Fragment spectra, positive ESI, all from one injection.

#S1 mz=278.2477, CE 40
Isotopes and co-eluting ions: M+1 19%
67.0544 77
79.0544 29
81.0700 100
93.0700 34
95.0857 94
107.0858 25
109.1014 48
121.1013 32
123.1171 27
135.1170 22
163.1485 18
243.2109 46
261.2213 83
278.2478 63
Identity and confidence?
Composition C18H32NO+; not identified further. Class: Fatty Acyls. Confidence 0.98. RT 8.4 min.
Peak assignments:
  278.2478 C18H32NO+ (precursor)
  261.2213 C18H29O+ (loss of NH3)
  243.2109 C18H27+ (loss of H2O + NH3)
  163.1485 C12H19+ (loss of C6H13NO)
  135.1170 C10H15+ (loss of C8H17NO)
  123.1171 C9H15+ (loss of C9H17NO)
  121.1013 C9H13+ (loss of C9H19NO)
  109.1014 C8H13+ (loss of C10H19NO)
  107.0858 C8H11+ (loss of C10H21NO)
  95.0857 C7H11+ (loss of C11H21NO)
  93.0700 C7H9+ (loss of C11H23NO)
  81.0700 C6H9+ (loss of C12H23NO)
  79.0544 C6H7+ (loss of C12H25NO)
  67.0544 C5H7+

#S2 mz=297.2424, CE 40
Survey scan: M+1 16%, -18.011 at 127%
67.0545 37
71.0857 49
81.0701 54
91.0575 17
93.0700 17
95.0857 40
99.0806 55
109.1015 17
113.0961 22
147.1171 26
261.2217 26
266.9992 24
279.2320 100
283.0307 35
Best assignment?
Composition C18H33O3+; not identified further. Confidence 1.00. RT 8.4 min.
Peak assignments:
  279.2320 C18H31O2+ (loss of H2O)
  261.2217 C18H29O+ (loss of 2 H2O)
  147.1171 C11H15+ (loss of C7H18O3)
  113.0961 C7H13O+ (loss of C11H20O2)
  109.1015 C8H13+ (loss of C10H20O3)
  99.0806 C6H11O+ (loss of C12H22O2)
  95.0857 C7H11+
  93.0700 C7H9+
  81.0701 C6H9+
  71.0857 C5H11+
  67.0545 C5H7+

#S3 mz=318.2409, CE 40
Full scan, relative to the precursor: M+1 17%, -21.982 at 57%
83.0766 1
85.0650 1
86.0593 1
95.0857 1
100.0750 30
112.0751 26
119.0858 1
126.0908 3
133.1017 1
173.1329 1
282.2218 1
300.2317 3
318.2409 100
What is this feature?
Composition C18H33NNaO2+; not identified further. Another ion of the same compound would help confirm this. Confidence 0.97. RT 8.4 min.
Peak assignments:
  318.2409 C18H33NNaO2+ (precursor)
  126.0908 C7H12NO+ (loss of C11H21NaO)
  112.0751 C6H10NO+
  100.0750 C5H10NO+

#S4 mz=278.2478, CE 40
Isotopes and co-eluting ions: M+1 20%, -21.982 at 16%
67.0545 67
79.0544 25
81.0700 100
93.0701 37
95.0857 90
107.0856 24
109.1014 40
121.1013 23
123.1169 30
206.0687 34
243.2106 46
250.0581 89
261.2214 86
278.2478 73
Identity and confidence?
Composition C18H32NO+; not identified further. Confidence 0.94. RT 8.4 min.
Peak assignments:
  278.2478 C18H32NO+ (precursor)
  261.2214 C18H29O+ (loss of NH3)
  243.2106 C18H27+ (loss of H2O + NH3)
  123.1169 C9H15+ (loss of C9H17NO)
  121.1013 C9H13+ (loss of C9H19NO)
  109.1014 C8H13+ (loss of C10H19NO)
  107.0856 C8H11+ (loss of C10H21NO)
  95.0857 C7H11+ (loss of C11H21NO)
  93.0701 C7H9+ (loss of C11H23NO)
  81.0700 C6H9+ (loss of C12H23NO)
  79.0544 C6H7+ (loss of C12H25NO)
  67.0545 C5H7+

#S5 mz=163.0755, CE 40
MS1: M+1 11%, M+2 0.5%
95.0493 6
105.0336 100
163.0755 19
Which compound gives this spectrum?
Composition C10H11O2+; not identified further. Confidence 1.00. RT 8.5 min.
Peak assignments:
  163.0755 C10H11O2+ (precursor)
  105.0336 C7H5O+ (loss of C3H6O)
  95.0493 C6H7O+ (loss of C4H4O)

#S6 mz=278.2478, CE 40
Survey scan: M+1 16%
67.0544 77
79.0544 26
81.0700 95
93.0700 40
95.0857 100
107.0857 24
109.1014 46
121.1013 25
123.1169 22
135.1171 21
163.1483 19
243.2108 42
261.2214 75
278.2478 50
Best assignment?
Composition C18H32NO+; not identified further. Class: Fatty Acyls. Confidence 0.98. RT 8.5 min.
Peak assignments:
  278.2478 C18H32NO+ (precursor)
  261.2214 C18H29O+ (loss of NH3)
  243.2108 C18H27+ (loss of H2O + NH3)
  163.1483 C12H19+ (loss of C6H13NO)
  135.1171 C10H15+ (loss of C8H17NO)
  123.1169 C9H15+ (loss of C9H17NO)
  121.1013 C9H13+ (loss of C9H19NO)
  109.1014 C8H13+ (loss of C10H19NO)
  107.0857 C8H11+ (loss of C10H21NO)
  95.0857 C7H11+ (loss of C11H21NO)
  93.0700 C7H9+ (loss of C11H23NO)
  81.0700 C6H9+ (loss of C12H23NO)
  79.0544 C6H7+ (loss of C12H25NO)
  67.0544 C5H7+

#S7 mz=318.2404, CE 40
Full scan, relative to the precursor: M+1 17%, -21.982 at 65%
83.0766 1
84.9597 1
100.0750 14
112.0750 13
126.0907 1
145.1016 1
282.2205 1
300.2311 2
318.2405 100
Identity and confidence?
Composition C18H33NNaO2+; not identified further. Another ion of the same compound would help confirm this. Confidence 0.97. RT 8.5 min.
Peak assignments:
  318.2405 C18H33NNaO2+ (precursor)
  300.2311 C18H31NNaO+ (loss of H2O)
  126.0907 C7H12NO+ (loss of C11H21NaO)
  112.0750 C6H10NO+
  100.0750 C5H10NO+

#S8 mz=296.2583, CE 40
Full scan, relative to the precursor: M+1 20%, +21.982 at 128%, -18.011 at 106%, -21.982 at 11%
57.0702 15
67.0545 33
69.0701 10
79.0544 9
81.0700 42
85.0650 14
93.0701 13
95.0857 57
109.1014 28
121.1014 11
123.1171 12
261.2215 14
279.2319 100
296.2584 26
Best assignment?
Composition C18H34NO2+; not identified further. Confidence 0.99. RT 8.5 min.
Peak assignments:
  296.2584 C18H34NO2+ (precursor)
  279.2319 C18H31O2+ (loss of NH3)
  261.2215 C18H29O+ (loss of H2O + NH3)
  123.1171 C9H15+ (loss of C9H19NO2)
  121.1014 C9H13+ (loss of C9H21NO2)
  109.1014 C8H13+ (loss of C10H21NO2)
  95.0857 C7H11+
  93.0701 C7H9+
  85.0650 C5H9O+
  81.0700 C6H9+
  79.0544 C6H7+
  69.0701 C5H9+
  67.0545 C5H7+
  57.0702 C4H9+

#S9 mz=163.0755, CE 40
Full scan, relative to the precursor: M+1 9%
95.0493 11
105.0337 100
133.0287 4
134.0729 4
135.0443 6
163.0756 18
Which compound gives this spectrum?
Composition C10H11O2+; not identified further. Confidence 1.00. RT 8.5 min.
Peak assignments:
  163.0756 C10H11O2+ (precursor)
  135.0443 C8H7O2+ (loss of C2H4)
  105.0337 C7H5O+ (loss of C3H6O)
  95.0493 C6H7O+ (loss of C4H4O)

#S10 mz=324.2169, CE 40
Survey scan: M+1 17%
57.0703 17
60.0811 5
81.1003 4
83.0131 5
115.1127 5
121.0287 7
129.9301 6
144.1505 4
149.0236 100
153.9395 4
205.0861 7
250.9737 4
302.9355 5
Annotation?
Ion C18H30NO4+, likely [M+NH4]+ of C18H26O4; structure open. Class: Benzene and substituted derivatives. Confidence 0.93. RT 8.6 min.
Peak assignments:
  149.0236 C8H5O3+ (loss of C10H25NO)
  121.0287 C7H5O2+
  115.1127 C7H15O+
  83.0131 C4H3O2+
  57.0703 C4H9+

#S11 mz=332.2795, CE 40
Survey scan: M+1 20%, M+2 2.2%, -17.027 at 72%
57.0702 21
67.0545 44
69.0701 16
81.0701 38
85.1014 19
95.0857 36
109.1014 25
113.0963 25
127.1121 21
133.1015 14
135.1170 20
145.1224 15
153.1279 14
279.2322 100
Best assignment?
Composition C18H38NO4+; not identified further. Confidence 1.00. RT 8.6 min.
Peak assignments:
  279.2322 C18H31O2+ (loss of 2 H2O + NH3)
  153.1279 C10H17O+ (loss of C8H21NO3)
  145.1224 C8H17O2+ (loss of C10H21NO2)
  135.1170 C10H15+ (loss of C8H23NO4)
  133.1015 C10H13+ (loss of C8H25NO4)
  127.1121 C8H15O+
  113.0963 C7H13O+
  109.1014 C8H13+
  95.0857 C7H11+
  85.1014 C6H13+
  81.0701 C6H9+
  69.0701 C5H9+
  67.0545 C5H7+
  57.0702 C4H9+

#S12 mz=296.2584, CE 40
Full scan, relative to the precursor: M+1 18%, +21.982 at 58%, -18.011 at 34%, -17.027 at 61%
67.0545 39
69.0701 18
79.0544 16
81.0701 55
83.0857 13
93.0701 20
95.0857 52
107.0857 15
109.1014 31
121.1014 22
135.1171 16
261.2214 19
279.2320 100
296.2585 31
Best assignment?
Composition C18H34NO2+; not identified further. Confidence 0.99. RT 8.6 min.
Peak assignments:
  296.2585 C18H34NO2+ (precursor)
  279.2320 C18H31O2+ (loss of NH3)
  261.2214 C18H29O+ (loss of H2O + NH3)
  135.1171 C10H15+ (loss of C8H19NO2)
  121.1014 C9H13+ (loss of C9H21NO2)
  109.1014 C8H13+ (loss of C10H21NO2)
  107.0857 C8H11+ (loss of C10H23NO2)
  95.0857 C7H11+
  93.0701 C7H9+
  83.0857 C6H11+
  81.0701 C6H9+
  79.0544 C6H7+
  69.0701 C5H9+
  67.0545 C5H7+

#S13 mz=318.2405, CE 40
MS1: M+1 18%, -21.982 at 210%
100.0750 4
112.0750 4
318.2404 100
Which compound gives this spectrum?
Composition C18H33NNaO2+; not identified further. Another ion of the same compound would help confirm this. Confidence 0.97. RT 8.6 min.
Peak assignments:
  318.2404 C18H33NNaO2+ (precursor)
  112.0750 C6H10NO+
  100.0750 C5H10NO+

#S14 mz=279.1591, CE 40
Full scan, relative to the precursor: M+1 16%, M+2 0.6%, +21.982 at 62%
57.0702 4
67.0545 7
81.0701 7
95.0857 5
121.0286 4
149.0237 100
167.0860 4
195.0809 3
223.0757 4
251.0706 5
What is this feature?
[M+H]+ of C16H22O4. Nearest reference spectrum Dibutyl phthalate, O=C(OCCCC)c1ccccc1C(=O)OCCCC; the fit is partial, so an isomer is as likely. The isomer Diisobutyl phthalate (CC(C)COC(=O)c1ccccc1C(=O)OCC(C)C) fits about as well. Compound class: Benzene and substituted derivatives. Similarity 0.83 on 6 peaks. RT 8.7 min.
Peak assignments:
  149.0237 C8H5O3+ (loss of C8H18O)
  121.0286 C7H5O2+ (loss of C9H18O2)
  95.0857 C7H11+ (loss of C9H12O4)
  81.0701 C6H9+ (loss of C10H14O4)
  67.0545 C5H7+
  57.0702 C4H9+

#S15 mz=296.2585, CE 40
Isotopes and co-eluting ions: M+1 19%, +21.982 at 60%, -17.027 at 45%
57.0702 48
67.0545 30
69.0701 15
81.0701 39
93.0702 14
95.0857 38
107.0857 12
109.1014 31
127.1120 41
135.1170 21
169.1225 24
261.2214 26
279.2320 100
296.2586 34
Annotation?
Composition C18H34NO2+; not identified further. Confidence 0.99. RT 8.7 min.
Peak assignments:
  296.2586 C18H34NO2+ (precursor)
  279.2320 C18H31O2+ (loss of NH3)
  261.2214 C18H29O+ (loss of H2O + NH3)
  169.1225 C10H17O2+ (loss of C8H17N)
  135.1170 C10H15+ (loss of C8H19NO2)
  127.1120 C8H15O+ (loss of C10H19NO)
  109.1014 C8H13+ (loss of C10H21NO2)
  107.0857 C8H11+ (loss of C10H23NO2)
  95.0857 C7H11+
  93.0702 C7H9+
  81.0701 C6H9+
  69.0701 C5H9+
  67.0545 C5H7+
  57.0702 C4H9+

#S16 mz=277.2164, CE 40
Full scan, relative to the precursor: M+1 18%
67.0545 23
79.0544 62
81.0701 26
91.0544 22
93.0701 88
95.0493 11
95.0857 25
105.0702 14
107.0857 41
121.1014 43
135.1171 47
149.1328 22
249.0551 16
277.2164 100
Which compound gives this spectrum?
Composition C18H29O2+; not identified further. Confidence 1.00. RT 8.7 min.
Peak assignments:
  277.2164 C18H29O2+ (precursor)
  149.1328 C11H17+ (loss of C7H12O2)
  135.1171 C10H15+ (loss of C8H14O2)
  121.1014 C9H13+ (loss of C9H16O2)
  107.0857 C8H11+ (loss of C10H18O2)
  105.0702 C8H9+ (loss of C10H20O2)
  95.0857 C7H11+ (loss of C11H18O2)
  95.0493 C6H7O+ (loss of C12H22O)
  93.0701 C7H9+ (loss of C11H20O2)
  91.0544 C7H7+ (loss of C11H22O2)
  81.0701 C6H9+ (loss of C12H20O2)
  79.0544 C6H7+ (loss of C12H22O2)
  67.0545 C5H7+

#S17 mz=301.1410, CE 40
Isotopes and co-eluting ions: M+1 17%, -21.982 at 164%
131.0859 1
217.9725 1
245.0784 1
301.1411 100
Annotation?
Composition C16H22NaO4+; not identified further. Confidence 0.96. RT 8.7 min.
Peak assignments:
  301.1411 C16H22NaO4+ (precursor)
  245.0784 C12H14NaO4+ (loss of C4H8)
  131.0859 C10H11+ (loss of C6H11NaO4)

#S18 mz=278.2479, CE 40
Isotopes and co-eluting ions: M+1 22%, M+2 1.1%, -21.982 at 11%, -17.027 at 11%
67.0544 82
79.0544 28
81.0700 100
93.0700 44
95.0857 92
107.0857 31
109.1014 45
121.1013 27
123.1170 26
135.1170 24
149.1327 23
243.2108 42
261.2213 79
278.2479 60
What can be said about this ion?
Composition C18H32NO+; not identified further. Class: Fatty Acyls. Confidence 0.98. RT 8.8 min.
Peak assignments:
  278.2479 C18H32NO+ (precursor)
  261.2213 C18H29O+ (loss of NH3)
  243.2108 C18H27+ (loss of H2O + NH3)
  149.1327 C11H17+ (loss of C7H15NO)
  135.1170 C10H15+ (loss of C8H17NO)
  123.1170 C9H15+ (loss of C9H17NO)
  121.1013 C9H13+ (loss of C9H19NO)
  109.1014 C8H13+ (loss of C10H19NO)
  107.0857 C8H11+ (loss of C10H21NO)
  95.0857 C7H11+ (loss of C11H21NO)
  93.0700 C7H9+ (loss of C11H23NO)
  81.0700 C6H9+ (loss of C12H23NO)
  79.0544 C6H7+ (loss of C12H25NO)
  67.0544 C5H7+

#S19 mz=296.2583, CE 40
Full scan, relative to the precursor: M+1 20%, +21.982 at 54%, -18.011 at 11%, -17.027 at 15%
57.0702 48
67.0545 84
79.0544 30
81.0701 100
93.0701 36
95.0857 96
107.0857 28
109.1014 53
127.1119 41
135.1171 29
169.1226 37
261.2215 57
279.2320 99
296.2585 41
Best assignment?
Composition C18H34NO2+; not identified further. Confidence 1.00. RT 8.8 min.
Peak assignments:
  296.2585 C18H34NO2+ (precursor)
  279.2320 C18H31O2+ (loss of NH3)
  261.2215 C18H29O+ (loss of H2O + NH3)
  169.1226 C10H17O2+ (loss of C8H17N)
  135.1171 C10H15+ (loss of C8H19NO2)
  127.1119 C8H15O+ (loss of C10H19NO)
  109.1014 C8H13+ (loss of C10H21NO2)
  107.0857 C8H11+ (loss of C10H23NO2)
  95.0857 C7H11+
  93.0701 C7H9+
  81.0701 C6H9+
  79.0544 C6H7+
  67.0545 C5H7+
  57.0702 C4H9+

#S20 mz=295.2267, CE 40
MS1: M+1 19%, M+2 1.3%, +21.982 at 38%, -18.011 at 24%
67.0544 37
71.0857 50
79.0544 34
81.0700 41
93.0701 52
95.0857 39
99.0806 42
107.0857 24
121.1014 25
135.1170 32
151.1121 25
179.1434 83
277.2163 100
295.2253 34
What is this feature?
Ion C18H31O3+, likely [M+H]+ of C18H30O3; structure open. Confidence 0.91. RT 8.8 min.
Peak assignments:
  295.2253 C18H31O3+ (precursor)
  277.2163 C18H29O2+ (loss of H2O)
  179.1434 C12H19O+ (loss of C6H12O2)
  151.1121 C10H15O+ (loss of C8H16O2)
  135.1170 C10H15+ (loss of C8H16O3)
  121.1014 C9H13+ (loss of C9H18O3)
  107.0857 C8H11+ (loss of C10H20O3)
  99.0806 C6H11O+ (loss of C12H20O2)
  95.0857 C7H11+
  93.0701 C7H9+
  81.0700 C6H9+
  79.0544 C6H7+
  71.0857 C5H11+
  67.0544 C5H7+

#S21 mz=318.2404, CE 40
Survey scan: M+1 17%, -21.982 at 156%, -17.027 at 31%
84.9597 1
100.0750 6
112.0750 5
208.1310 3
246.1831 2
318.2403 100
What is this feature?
Composition C18H33NNaO2+; not identified further. Another ion of the same compound would help confirm this. Confidence 0.97. RT 8.8 min.
Peak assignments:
  318.2403 C18H33NNaO2+ (precursor)
  246.1831 C14H25NNaO+ (loss of C4H8O)
  208.1310 C10H19NNaO2+ (loss of C8H14)
  112.0750 C6H10NO+
  100.0750 C5H10NO+

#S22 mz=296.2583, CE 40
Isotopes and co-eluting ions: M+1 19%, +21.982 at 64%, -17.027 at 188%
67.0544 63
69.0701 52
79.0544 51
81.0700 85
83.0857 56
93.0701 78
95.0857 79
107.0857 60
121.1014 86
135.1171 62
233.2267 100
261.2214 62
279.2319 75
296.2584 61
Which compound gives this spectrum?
Composition C18H34NO2+; not identified further. Confidence 0.98. RT 8.8 min.
Peak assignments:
  296.2584 C18H34NO2+ (precursor)
  279.2319 C18H31O2+ (loss of NH3)
  261.2214 C18H29O+ (loss of H2O + NH3)
  233.2267 C17H29+ (loss of CH5NO2)
  135.1171 C10H15+ (loss of C8H19NO2)
  121.1014 C9H13+ (loss of C9H21NO2)
  107.0857 C8H11+ (loss of C10H23NO2)
  95.0857 C7H11+
  93.0701 C7H9+
  83.0857 C6H11+
  81.0700 C6H9+
  79.0544 C6H7+
  69.0701 C5H9+
  67.0544 C5H7+

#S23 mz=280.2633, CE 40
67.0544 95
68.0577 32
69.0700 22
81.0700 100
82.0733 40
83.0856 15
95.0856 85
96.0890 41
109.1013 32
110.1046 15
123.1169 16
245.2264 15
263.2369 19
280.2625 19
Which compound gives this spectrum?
Composition C18H34NO+; not identified further. Confidence 0.95. RT 8.8 min.
Peak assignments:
  280.2625 C18H34NO+ (precursor)
  263.2369 C18H31O+ (loss of NH3)
  245.2264 C18H29+ (loss of H2O + NH3)
  123.1169 C9H15+ (loss of C9H19NO)
  109.1013 C8H13+ (loss of C10H21NO)
  95.0856 C7H11+ (loss of C11H23NO)
  83.0856 C6H11+ (loss of C12H23NO)
  81.0700 C6H9+ (loss of C12H25NO)
  69.0700 C5H9+
  67.0544 C5H7+

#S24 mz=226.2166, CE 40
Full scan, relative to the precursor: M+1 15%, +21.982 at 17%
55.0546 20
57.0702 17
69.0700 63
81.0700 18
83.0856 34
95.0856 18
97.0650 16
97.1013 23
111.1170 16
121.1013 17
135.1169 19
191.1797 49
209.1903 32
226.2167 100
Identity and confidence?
Level 3: related to FA 18:1 amide, with -C4H8 (-56.0626 Da). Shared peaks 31, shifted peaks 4. That gives C14H27NO ([M+H]+). Suggests C4H8 fewer (shorter chain). RT 8.9 min.
Peak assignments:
  226.2167 C14H28NO+ (precursor)
  209.1903 C14H25O+ (loss of NH3)
  191.1797 C14H23+ (loss of H2O + NH3)
  121.1013 C9H13+ (loss of C5H15NO)
  111.1170 C8H15+ (loss of C6H13NO)
  97.1013 C7H13+ (loss of C7H15NO)
  97.0650 C6H9O+ (loss of C8H19N)
  95.0856 C7H11+ (loss of C7H17NO)
  83.0856 C6H11+ (loss of C8H17NO)
  81.0700 C6H9+ (loss of C8H19NO)
  69.0700 C5H9+ (loss of C9H19NO)
  57.0702 C4H9+ (loss of C10H19NO)
  55.0546 C4H7+ (loss of C10H21NO)

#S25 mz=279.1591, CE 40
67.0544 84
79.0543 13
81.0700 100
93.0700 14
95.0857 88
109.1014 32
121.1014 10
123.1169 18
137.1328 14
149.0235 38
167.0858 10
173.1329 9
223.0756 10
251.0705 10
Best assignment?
Ion C16H23O4+, likely [M+H]+ of C16H22O4; structure open. Confidence 0.97. RT 8.9 min.
Peak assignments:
  173.1329 C13H17+ (loss of C3H6O4)
  167.0858 C13H11+ (loss of C3H12O4)
  149.0235 C8H5O3+ (loss of C8H18O)
  137.1328 C10H17+ (loss of C6H6O4)
  123.1169 C9H15+ (loss of C7H8O4)
  121.1014 C9H13+ (loss of C7H10O4)
  109.1014 C8H13+ (loss of C8H10O4)
  95.0857 C7H11+ (loss of C9H12O4)
  93.0700 C7H9+ (loss of C9H14O4)
  81.0700 C6H9+ (loss of C10H14O4)
  79.0543 C6H7+
  67.0544 C5H7+

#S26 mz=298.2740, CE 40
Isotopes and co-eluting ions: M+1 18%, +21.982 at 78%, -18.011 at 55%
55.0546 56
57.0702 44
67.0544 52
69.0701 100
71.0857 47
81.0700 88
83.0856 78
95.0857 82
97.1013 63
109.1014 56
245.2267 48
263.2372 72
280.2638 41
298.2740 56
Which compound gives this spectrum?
Composition C18H36NO2+; not identified further. Confidence 1.00. RT 8.9 min.
Peak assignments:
  298.2740 C18H36NO2+ (precursor)
  280.2638 C18H34NO+ (loss of H2O)
  263.2372 C18H31O+ (loss of H2O + NH3)
  245.2267 C18H29+ (loss of 2 H2O + NH3)
  109.1014 C8H13+ (loss of C10H23NO2)
  97.1013 C7H13+
  95.0857 C7H11+
  83.0856 C6H11+
  81.0700 C6H9+
  71.0857 C5H11+
  69.0701 C5H9+
  67.0544 C5H7+
  57.0702 C4H9+
  55.0546 C4H7+

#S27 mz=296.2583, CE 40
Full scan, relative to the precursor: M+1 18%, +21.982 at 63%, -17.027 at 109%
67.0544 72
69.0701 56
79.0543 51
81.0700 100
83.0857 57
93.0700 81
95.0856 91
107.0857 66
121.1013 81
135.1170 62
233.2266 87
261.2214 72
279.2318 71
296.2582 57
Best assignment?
Composition C18H34NO2+; not identified further. Confidence 0.98. RT 8.9 min.
Peak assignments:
  296.2582 C18H34NO2+ (precursor)
  279.2318 C18H31O2+ (loss of NH3)
  261.2214 C18H29O+ (loss of H2O + NH3)
  233.2266 C17H29+ (loss of CH5NO2)
  135.1170 C10H15+ (loss of C8H19NO2)
  121.1013 C9H13+ (loss of C9H21NO2)
  107.0857 C8H11+ (loss of C10H23NO2)
  95.0856 C7H11+
  93.0700 C7H9+
  83.0857 C6H11+
  81.0700 C6H9+
  79.0543 C6H7+
  69.0701 C5H9+
  67.0544 C5H7+

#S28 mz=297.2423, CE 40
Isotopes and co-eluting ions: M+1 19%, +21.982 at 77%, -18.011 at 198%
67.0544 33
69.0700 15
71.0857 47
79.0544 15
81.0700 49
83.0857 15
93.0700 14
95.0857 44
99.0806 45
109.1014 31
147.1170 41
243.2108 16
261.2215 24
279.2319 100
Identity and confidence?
Composition C18H33O3+; not identified further. Confidence 1.00. RT 9.0 min.
Peak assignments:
  279.2319 C18H31O2+ (loss of H2O)
  261.2215 C18H29O+ (loss of 2 H2O)
  243.2108 C18H27+ (loss of 3 H2O)
  147.1170 C11H15+ (loss of C7H18O3)
  109.1014 C8H13+ (loss of C10H20O3)
  99.0806 C6H11O+ (loss of C12H22O2)
  95.0857 C7H11+
  93.0700 C7H9+
  83.0857 C6H11+
  81.0700 C6H9+
  79.0544 C6H7+
  71.0857 C5H11+
  69.0700 C5H9+
  67.0544 C5H7+

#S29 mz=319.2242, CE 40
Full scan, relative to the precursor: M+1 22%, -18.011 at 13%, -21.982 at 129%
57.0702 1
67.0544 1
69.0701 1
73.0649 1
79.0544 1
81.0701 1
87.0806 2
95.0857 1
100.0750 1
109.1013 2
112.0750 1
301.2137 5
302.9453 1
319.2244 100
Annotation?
Composition C18H32NaO3+; not identified further. Another ion of the same compound would help confirm this. Confidence 0.94. RT 9.0 min.
Peak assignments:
  319.2244 C18H32NaO3+ (precursor)
  301.2137 C18H30NaO2+ (loss of H2O)
  109.1013 C8H13+
  95.0857 C7H11+
  87.0806 C5H11O+
  81.0701 C6H9+
  79.0544 C6H7+
  73.0649 C4H9O+
  69.0701 C5H9+
  67.0544 C5H7+
  57.0702 C4H9+

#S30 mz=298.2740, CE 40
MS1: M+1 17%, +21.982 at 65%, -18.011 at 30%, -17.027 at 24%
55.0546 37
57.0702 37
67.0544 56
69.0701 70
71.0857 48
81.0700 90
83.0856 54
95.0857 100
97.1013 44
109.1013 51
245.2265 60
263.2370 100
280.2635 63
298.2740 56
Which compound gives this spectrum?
Composition C18H36NO2+; not identified further. Confidence 1.00. RT 9.0 min.
Peak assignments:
  298.2740 C18H36NO2+ (precursor)
  280.2635 C18H34NO+ (loss of H2O)
  263.2370 C18H31O+ (loss of H2O + NH3)
  245.2265 C18H29+ (loss of 2 H2O + NH3)
  109.1013 C8H13+ (loss of C10H23NO2)
  97.1013 C7H13+
  95.0857 C7H11+
  83.0856 C6H11+
  81.0700 C6H9+
  71.0857 C5H11+
  69.0701 C5H9+
  67.0544 C5H7+
  57.0702 C4H9+
  55.0546 C4H7+

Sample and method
Organism or sample type: Mus musculus
Instrument: Thermo Q Exactive HF hybrid Orbitrap
Genotype: wild type
Material: brown adipose tissue
Method: positive mode, BEH C18
Treatment: room temperature control 23 C
Time: 2 days
Data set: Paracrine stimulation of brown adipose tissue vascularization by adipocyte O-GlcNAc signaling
